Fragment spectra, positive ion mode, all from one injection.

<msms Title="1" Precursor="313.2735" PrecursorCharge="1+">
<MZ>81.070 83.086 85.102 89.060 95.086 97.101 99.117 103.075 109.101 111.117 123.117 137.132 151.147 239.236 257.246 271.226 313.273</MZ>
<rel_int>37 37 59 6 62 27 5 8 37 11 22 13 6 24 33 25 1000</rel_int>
<label>"C6H9+" "C6H11+" "C6H13+" "" "C7H11+" "C7H13+" "C7H15+" "C5H11O2+" "C8H13+" "C8H15+" "C9H15+" "C10H17+" "C11H19+" "C16H31O+" "" "" "precursor"</label>
</msms>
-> Ion formula C19H37O3+; adduct and structure open. Possibly formed in the source. Confidence 1.00. It comes off at 9.1 min. Energy setting: 25.

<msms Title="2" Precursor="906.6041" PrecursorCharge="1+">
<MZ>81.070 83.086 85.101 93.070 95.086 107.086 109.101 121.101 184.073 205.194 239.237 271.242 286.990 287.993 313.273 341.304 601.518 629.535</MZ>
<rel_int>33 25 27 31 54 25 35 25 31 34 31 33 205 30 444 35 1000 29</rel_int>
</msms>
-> Unknown. It comes off at 9.0 min. Energy setting: 25.

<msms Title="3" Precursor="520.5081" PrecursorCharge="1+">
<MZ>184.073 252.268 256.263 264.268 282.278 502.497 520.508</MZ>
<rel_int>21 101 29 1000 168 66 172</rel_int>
<label>"" "C17H34N+" "" "C18H34N+" "C18H36NO+" "C34H64NO+" "precursor"</label>
</msms>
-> Ion formula C34H66NO2+; adduct and structure open. Class: Sphingolipids. Confidence 1.00. It comes off at 9.0 min. Energy setting: 25.

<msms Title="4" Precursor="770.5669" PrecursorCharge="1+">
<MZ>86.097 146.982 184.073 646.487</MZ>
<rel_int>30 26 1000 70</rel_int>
<label>"" "" "C5H15NO4P+" ""</label>
</msms>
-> Likely formula C43H80NO8P ([M+H]+, ion C43H81NO8P+). Confidence 0.97. It comes off at 9.0 min. Energy setting: 25.

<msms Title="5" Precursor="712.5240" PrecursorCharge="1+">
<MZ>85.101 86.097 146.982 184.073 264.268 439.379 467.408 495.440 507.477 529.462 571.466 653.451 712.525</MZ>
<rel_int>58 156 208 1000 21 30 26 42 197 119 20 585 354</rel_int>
<label>"C6H13+" "C5H12N+" "C2H5NaO4P+" "" "" "" "" "" "" "C35H61O3+" "" "C35H67NaO7P+" "precursor"</label>
</msms>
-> Ion formula C38H76NNaO7P+; adduct and structure open. Class: Glycerophospholipids. Another ion of the same compound would help confirm this. Confidence 0.97. It comes off at 9.0 min. Energy setting: 25.

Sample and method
Sample origin: Homo sapiens
MS platform: ABI Sciex 6600 TripleTOF
Sample: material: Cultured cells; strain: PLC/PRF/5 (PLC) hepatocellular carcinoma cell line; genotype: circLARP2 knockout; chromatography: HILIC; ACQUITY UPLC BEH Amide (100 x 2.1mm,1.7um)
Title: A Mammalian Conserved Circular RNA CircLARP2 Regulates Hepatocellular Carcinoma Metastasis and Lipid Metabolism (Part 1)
